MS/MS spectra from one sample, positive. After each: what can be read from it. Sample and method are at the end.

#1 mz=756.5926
intense, >50%: 367.3209 [C23H43O3+]
moderate, 10-50%: 57.0338 [C3H5O+], 57.0702 [C4H9+], 71.0857 [C5H11+], 85.1014 [C6H13+], 95.0857 [C7H11+], 339.2887 [C21H39O3+], 365.3056 [C23H41O3+], 390.2773 [C20H41NO4P+], 615.5729 [C41H75O3+]
faint, <10%: 81.0700 [C6H9+], 97.1015 [C7H13+], 121.1009 [C9H13+], 392.2922
Call: [M+H]+ of PE O-38:3, C43H82NO7P.

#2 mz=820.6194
intense, >50%: 164.0085 [C2H8NNaO4P+], 761.5466 [C43H79NaO7P+]
moderate, 10-50%: 65.9141, 71.0859 [C5H11+], 120.9661, 146.9830, 302.1577, 396.9139, 424.4307, 637.5527, 657.5812, 679.5610, 759.1281, 777.5402
Call: [M+Na]+ of PC O-38:3, C46H88NO7P. Another ion of the same compound would help confirm this.

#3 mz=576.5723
intense, >50%: 558.5613 [C38H72NO+], 576.5742 [C38H74NO2+ precursor]
moderate, 10-50%: 264.2686 [C18H34N+], 336.3249
faint, <10%: 89.0599, 112.1422, 261.2656, 364.3576 [C24H46NO+]
Call: Composition C38H74NO2+; not identified further.

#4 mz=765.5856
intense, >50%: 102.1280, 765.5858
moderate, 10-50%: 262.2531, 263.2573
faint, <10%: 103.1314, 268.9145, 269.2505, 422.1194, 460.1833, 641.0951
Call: Not annotated.

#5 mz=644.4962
intense, >50%: 89.0598 [C4H9O2+], 133.0865 [C6H13O3+]
moderate, 10-50%: 167.8334, 177.1127 [C8H17O4+], 262.2531 [C18H32N+], 297.7293, 344.1617, 354.1434, 411.2776, 459.2783
faint, <10%: 74.0635
Call: Composition C32H70NO11+; not identified further. Likely class: Organooxygen compounds.

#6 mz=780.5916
intense, >50%: 391.3211 [C25H43O3+]
moderate, 10-50%: 390.2772 [C20H41NO4P+]
faint, <10%: 67.0544 [C5H7+], 81.0700 [C6H9+], 83.0856, 93.0700, 95.0857 [C7H11+], 107.0856, 109.1015, 121.1010 [C9H13+], 292.2985
Call: Ion C45H83NO7P+, likely [M+H]+ of C45H82NO7P; structure open.

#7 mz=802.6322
intense, >50%: 184.0736 [C5H15NO4P+]
Call: Ion C45H89NO8P+, likely [M+H]+ of C45H88NO8P; structure open. Likely class: Glycerophospholipids.

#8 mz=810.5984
intense, >50%: 146.9819 [C2H5NaO4P+], 184.0737, 627.5327
moderate, 10-50%: 86.0964 [C5H12N+], 605.5514, 751.5251 [C41H77NaO8P+], 810.5988 [C44H86NNaO8P+ precursor]
Call: Composition C44H86NNaO8P+; not identified further. Likely class: Glycerophospholipids.

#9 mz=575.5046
intense, >50%: 575.5037 [C37H67O4+ precursor]
moderate, 10-50%: 67.0545 [C5H7+], 69.0702 [C5H9+], 81.0700 [C6H9+], 83.0857 [C6H11+], 95.0857 [C7H11+], 97.1013 [C7H13+], 109.1013 [C8H13+], 121.1014 [C9H13+], 123.1168 [C9H15+], 135.1170 [C10H15+], 339.2889 [C21H39O3+]
faint, <10%: 137.1321 [C10H17+], 265.2516
Call: Composition C37H67O4+; not identified further.

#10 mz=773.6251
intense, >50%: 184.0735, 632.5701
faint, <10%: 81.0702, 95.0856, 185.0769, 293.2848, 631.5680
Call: Not annotated.

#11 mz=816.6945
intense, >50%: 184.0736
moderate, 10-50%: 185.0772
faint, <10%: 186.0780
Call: No annotation.

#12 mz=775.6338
intense, >50%: 184.0737 [C5H15NO4P+]
moderate, 10-50%: 185.0772, 186.0783
faint, <10%: 634.5769, 733.5173, 775.6292 [C43H88N2O7P+ precursor]
Call: Composition C43H88N2O7P+; not identified further.

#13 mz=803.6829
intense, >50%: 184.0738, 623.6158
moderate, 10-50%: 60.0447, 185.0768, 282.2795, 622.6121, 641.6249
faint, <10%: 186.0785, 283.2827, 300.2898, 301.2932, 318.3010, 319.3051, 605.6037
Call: No confident match or formula.

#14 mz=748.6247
intense, >50%: 184.0737 [C5H15NO4P+]
moderate, 10-50%: 607.5580
faint, <10%: 606.5547
Call: Lipid: PC O-34:0 (C42H86NO7P, [M+H]+).

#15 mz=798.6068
intense, >50%: 184.0735 [C5H15NO4P+]
faint, <10%: 657.5822 [C43H77O4+]
Call: Composition C45H85NO8P+; not identified further. Likely class: Glycerophospholipids.

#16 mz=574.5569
intense, >50%: 262.2531 [C18H32N+]
moderate, 10-50%: 250.2542 [C17H32N+], 264.2690 [C18H34N+], 280.2634 [C18H34NO+]
Call: Composition C38H72NO2+; not identified further. Likely class: Fatty Acyls.

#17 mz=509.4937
intense, >50%: 57.0703 [C4H9+], 71.0858 [C5H11+], 85.1013 [C6H13+]
moderate, 10-50%: 57.0340 [C3H5O+], 509.4922 [C33H65O3+ precursor]
faint, <10%: 99.1171 [C7H15+], 109.9705, 116.0757, 117.1323, 126.1367, 353.7427
Call: Best ion formula, uncertain: C33H65O3+.

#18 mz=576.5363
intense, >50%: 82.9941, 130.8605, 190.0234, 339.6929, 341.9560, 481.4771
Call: Unknown.

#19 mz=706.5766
intense, >50%: 71.0858 [C5H11+], 85.1013 [C6H13+], 565.5558 [C37H73O3+]
moderate, 10-50%: 57.0339 [C3H5O+], 57.0704 [C4H9+]
faint, <10%: 99.1169 [C7H15+], 119.8827, 135.1241, 139.1728, 300.1462, 376.7318, 460.9244
Call: Composition C39H81NO7P+; not identified further. Likely class: Glycerophospholipids.

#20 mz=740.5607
intense, >50%: 349.2744 [C22H37O3+], 363.2895 [C23H39O3+]
moderate, 10-50%: 67.0545 [C5H7+], 81.0701 [C6H9+], 93.0700 [C7H9+], 95.0856 [C7H11+], 107.0856 [C8H11+], 109.1015 [C8H13+], 135.1170 [C10H15+], 191.1795 [C14H23+], 257.2258 [C19H29+], 271.2430 [C20H31+], 378.2769 [C19H41NO4P+], 392.2920 [C20H43NO4P+]
Call: Best ion formula, uncertain: C42H79NO7P+.

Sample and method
Organism: Homo sapiens
Acquired on: Thermo Q Exactive Orbitrap
Strain: LNCaP AI
Extract: butanol-methanol (1:1)
Material: LNCaP AI cells
Method: positive polarity, reversed-phase C18
Sample: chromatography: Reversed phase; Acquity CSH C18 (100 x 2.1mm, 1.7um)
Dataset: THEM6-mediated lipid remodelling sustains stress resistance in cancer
